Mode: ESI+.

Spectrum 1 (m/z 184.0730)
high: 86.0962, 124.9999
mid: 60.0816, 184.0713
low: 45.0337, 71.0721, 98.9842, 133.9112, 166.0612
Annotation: Ion formula C5H15NO4P+; adduct and structure open. Confidence 1.00.
Fragment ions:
184.0713 = precursor
124.9999 = C2H6O4P+
98.9842 = H4O4P+
86.0962 = C5H12N+
60.0816 = C3H10N+
45.0337 = C2H5O+

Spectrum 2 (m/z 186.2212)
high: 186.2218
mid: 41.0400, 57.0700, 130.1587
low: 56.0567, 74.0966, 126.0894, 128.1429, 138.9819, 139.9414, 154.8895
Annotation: Ion formula C12H28N+; adduct and structure open. Likely class: Organonitrogen compounds. Confidence 1.00.
Fragment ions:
186.2218 = precursor
130.1587 = C8H20N+
128.1429 = C8H18N+
74.0966 = C4H12N+
57.0700 = C4H9+

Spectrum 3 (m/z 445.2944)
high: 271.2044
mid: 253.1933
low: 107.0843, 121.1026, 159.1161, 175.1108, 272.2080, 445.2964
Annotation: Ion C27H41O5+, likely [M+H]+ of C27H40O5; structure open. Likely class: Steroids and steroid derivatives. Confidence 0.96.
Fragment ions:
445.2964 = precursor
271.2044 = C19H27O+
253.1933 = C19H25+
175.1108 = C12H15O+
159.1161 = C12H15+
107.0843 = C8H11+

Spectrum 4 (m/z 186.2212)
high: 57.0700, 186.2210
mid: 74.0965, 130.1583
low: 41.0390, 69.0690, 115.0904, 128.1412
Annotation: Ion formula C12H28N+; adduct and structure open. Likely class: Organonitrogen compounds. Confidence 1.00.
Fragment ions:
186.2210 = precursor
130.1583 = C8H20N+
74.0965 = C4H12N+
69.0690 = C5H9+
57.0700 = C4H9+
41.0390 = C3H5+

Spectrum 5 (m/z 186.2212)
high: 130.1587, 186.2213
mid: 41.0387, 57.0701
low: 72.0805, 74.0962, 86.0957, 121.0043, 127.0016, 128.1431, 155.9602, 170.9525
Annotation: Ion formula C12H28N+; adduct and structure open. Likely class: Organonitrogen compounds. Confidence 1.00.
Fragment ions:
186.2213 = precursor
130.1587 = C8H20N+
128.1431 = C8H18N+
86.0957 = C5H12N+
74.0962 = C4H12N+
72.0805 = C4H10N+
57.0701 = C4H9+
41.0387 = C3H5+

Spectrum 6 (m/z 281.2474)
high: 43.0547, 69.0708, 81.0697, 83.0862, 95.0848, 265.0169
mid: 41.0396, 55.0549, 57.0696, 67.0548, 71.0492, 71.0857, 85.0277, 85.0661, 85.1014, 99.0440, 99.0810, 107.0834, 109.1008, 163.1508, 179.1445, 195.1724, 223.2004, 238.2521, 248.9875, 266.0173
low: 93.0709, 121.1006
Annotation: Ion formula C18H33O2+; adduct and structure open. Confidence 0.99.
Fragment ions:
121.1006 = C9H13+
109.1008 = C8H13+
99.0810 = C6H11O+
99.0440 = C5H7O2+
95.0848 = C7H11+
85.1014 = C6H13+
85.0277 = C4H5O2+
83.0862 = C6H11+
81.0697 = C6H9+
71.0857 = C5H11+
71.0492 = C4H7O+
67.0548 = C5H7+
57.0696 = C4H9+
55.0549 = C4H7+
43.0547 = C3H7+

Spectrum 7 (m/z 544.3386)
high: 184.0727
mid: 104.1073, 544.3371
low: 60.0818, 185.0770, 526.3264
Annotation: Lipid: LPC 20:4 (C28H50NO7P, [M+H]+).
Fragment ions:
544.3371 = precursor
526.3264 = C28H49NO6P+
184.0727 = C5H15NO4P+
104.1073 = C5H14NO+

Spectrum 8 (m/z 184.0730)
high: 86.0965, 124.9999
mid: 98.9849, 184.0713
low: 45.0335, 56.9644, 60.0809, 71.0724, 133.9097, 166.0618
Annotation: Ion formula C5H15NO4P+; adduct and structure open. Confidence 1.00.
Fragment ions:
184.0713 = precursor
166.0618 = C5H13NO3P+
124.9999 = C2H6O4P+
98.9849 = H4O4P+
86.0965 = C5H12N+
60.0809 = C3H10N+
45.0335 = C2H5O+

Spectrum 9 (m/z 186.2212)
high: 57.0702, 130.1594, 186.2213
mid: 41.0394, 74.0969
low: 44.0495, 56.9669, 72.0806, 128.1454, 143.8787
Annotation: Ion formula C12H28N+; adduct and structure open. Likely class: Organonitrogen compounds. Confidence 1.00.
Fragment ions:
186.2213 = precursor
130.1594 = C8H20N+
74.0969 = C4H12N+
72.0806 = C4H10N+
57.0702 = C4H9+
44.0495 = C2H6N+
41.0394 = C3H5+

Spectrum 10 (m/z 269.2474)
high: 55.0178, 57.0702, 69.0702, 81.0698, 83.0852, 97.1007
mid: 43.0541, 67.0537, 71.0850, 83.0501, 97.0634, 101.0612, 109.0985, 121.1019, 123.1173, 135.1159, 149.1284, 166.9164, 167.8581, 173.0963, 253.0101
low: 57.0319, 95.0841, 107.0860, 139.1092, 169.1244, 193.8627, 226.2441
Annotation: Ion formula C17H33O2+; adduct and structure open. Likely class: Fatty Acyls. Confidence 1.00.
Fragment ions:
135.1159 = C10H15+
123.1173 = C9H15+
121.1019 = C9H13+
107.0860 = C8H11+
97.1007 = C7H13+
83.0852 = C6H11+
81.0698 = C6H9+
71.0850 = C5H11+
69.0702 = C5H9+
67.0537 = C5H7+
57.0702 = C4H9+
55.0178 = C3H3O+
43.0541 = C3H7+
Ranked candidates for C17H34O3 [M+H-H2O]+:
methyl 7-hydroxyhexadecanoate, CCCCCCCCCC(O)CCCCCC(=O)OC, p=7%
methyl 10-hydroxyhexadecanoate, CCCCCCC(O)CCCCCCCCC(=O)OC, p=7%
methyl 8-hydroxyhexadecanoate, CCCCCCCCC(O)CCCCCCC(=O)OC, p=6%
methyl 6-hydroxyhexadecanoate, CCCCCCCCCCC(O)CCCCC(=O)OC, p=5%
methyl 9-hydroxyhexadecanoate, CCCCCCCC(O)CCCCCCCC(=O)OC, p=3%
none of these, p=72%

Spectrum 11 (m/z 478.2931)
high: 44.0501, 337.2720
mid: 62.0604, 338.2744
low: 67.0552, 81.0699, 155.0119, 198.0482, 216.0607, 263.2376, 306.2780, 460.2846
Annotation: [M+H]+ of LPE 18:2, C23H44NO7P (rule-based lipid annotation).
Fragment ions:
337.2720 = C21H37O3+
306.2780 = C20H36NO+
263.2376 = C18H31O+
81.0699 = C6H9+
62.0604 = C2H8NO+
44.0501 = C2H6N+

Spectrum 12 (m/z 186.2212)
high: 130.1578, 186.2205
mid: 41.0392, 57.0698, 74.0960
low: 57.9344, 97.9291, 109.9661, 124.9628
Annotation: Ion formula C12H28N+; adduct and structure open. Likely class: Organonitrogen compounds. Confidence 1.00.
Fragment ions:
186.2205 = precursor
130.1578 = C8H20N+
74.0960 = C4H12N+
57.0698 = C4H9+
41.0392 = C3H5+

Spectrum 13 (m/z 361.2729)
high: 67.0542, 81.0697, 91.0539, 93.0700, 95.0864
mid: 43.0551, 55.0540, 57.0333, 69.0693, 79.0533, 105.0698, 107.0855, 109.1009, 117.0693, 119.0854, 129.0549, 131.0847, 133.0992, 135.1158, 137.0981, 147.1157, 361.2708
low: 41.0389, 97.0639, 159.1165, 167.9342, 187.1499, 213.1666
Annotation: Ion formula C23H37O3+; adduct and structure open. Confidence 1.00.
Fragment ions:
361.2708 = precursor
159.1165 = C12H15+
147.1157 = C11H15+
135.1158 = C10H15+
131.0847 = C10H11+
129.0549 = C6H9O3+
119.0854 = C9H11+
117.0693 = C9H9+
109.1009 = C8H13+
107.0855 = C8H11+
105.0698 = C8H9+
97.0639 = C6H9O+
93.0700 = C7H9+
91.0539 = C7H7+
81.0697 = C6H9+
79.0533 = C6H7+
69.0693 = C5H9+
67.0542 = C5H7+
57.0333 = C3H5O+
55.0540 = C4H7+
43.0551 = C3H7+
41.0389 = C3H5+

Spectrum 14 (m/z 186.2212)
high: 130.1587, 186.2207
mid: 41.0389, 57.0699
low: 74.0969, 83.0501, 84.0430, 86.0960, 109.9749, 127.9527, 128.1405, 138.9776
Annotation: Ion formula C12H28N+; adduct and structure open. Likely class: Organonitrogen compounds. Confidence 1.00.
Fragment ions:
186.2207 = precursor
130.1587 = C8H20N+
86.0960 = C5H12N+
74.0969 = C4H12N+
57.0699 = C4H9+
41.0389 = C3H5+

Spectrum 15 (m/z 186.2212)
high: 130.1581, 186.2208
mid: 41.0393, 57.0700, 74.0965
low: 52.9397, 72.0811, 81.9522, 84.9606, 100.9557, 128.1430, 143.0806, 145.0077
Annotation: Ion formula C12H28N+; adduct and structure open. Likely class: Organonitrogen compounds. Confidence 1.00.
Fragment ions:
186.2208 = precursor
130.1581 = C8H20N+
128.1430 = C8H18N+
74.0965 = C4H12N+
72.0811 = C4H10N+
57.0700 = C4H9+
41.0393 = C3H5+

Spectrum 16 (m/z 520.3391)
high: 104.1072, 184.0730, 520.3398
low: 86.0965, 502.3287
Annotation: lysophosphatidylcholine; LPC 18:2; C26H50NO7P; [M+H]+.
Fragment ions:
520.3398 = precursor
502.3287 = C26H49NO6P+
184.0730 = C5H15NO4P+
104.1072 = C5H14NO+
86.0965 = C5H12N+

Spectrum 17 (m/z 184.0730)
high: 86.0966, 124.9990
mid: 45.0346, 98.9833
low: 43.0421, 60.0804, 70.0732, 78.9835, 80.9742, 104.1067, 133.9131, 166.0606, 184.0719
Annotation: Ion formula C5H15NO4P+; adduct and structure open. Confidence 1.00.
Fragment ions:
184.0719 = precursor
124.9990 = C2H6O4P+
104.1067 = C5H14NO+
98.9833 = H4O4P+
86.0966 = C5H12N+
80.9742 = H2O3P+
60.0804 = C3H10N+

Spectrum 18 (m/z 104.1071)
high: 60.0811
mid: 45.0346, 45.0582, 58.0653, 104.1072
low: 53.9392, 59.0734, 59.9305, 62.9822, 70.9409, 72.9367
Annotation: Choline, C5H14NO, [M]+, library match (level 2). SMILES C(O)C[N+](C)(C)C Isomers are not excluded. Class: Organic nitrogen compounds > Organonitrogen compounds.
Fragment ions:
104.1072 = precursor
60.0811 = C3H10N+ protonated trimethylamine
58.0653 = C3H8N+ dimethyliminium

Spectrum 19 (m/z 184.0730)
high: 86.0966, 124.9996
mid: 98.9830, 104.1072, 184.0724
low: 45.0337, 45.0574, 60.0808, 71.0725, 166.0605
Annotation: Ion formula C5H15NO4P+; adduct and structure open. Confidence 1.00.
Fragment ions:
184.0724 = precursor
124.9996 = C2H6O4P+
104.1072 = C5H14NO+
98.9830 = H4O4P+
86.0966 = C5H12N+
60.0808 = C3H10N+
45.0337 = C2H5O+

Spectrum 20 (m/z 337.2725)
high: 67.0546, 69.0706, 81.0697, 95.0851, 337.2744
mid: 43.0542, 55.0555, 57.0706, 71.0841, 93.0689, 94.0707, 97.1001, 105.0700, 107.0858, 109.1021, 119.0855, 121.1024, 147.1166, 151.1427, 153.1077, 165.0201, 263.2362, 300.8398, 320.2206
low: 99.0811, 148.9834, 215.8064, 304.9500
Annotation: Ion formula C21H37O3+; adduct and structure open. Confidence 1.00.
Fragment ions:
337.2744 = precursor
263.2362 = C18H31O+
147.1166 = C11H15+
119.0855 = C9H11+
107.0858 = C8H11+
105.0700 = C8H9+
99.0811 = C6H11O+
97.1001 = C7H13+
95.0851 = C7H11+
93.0689 = C7H9+
81.0697 = C6H9+
69.0706 = C5H9+
67.0546 = C5H7+
57.0706 = C4H9+
43.0542 = C3H7+

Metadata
Organism or sample type: Homo sapiens
MS platform: 6545 Q-TOF LC/MS
Data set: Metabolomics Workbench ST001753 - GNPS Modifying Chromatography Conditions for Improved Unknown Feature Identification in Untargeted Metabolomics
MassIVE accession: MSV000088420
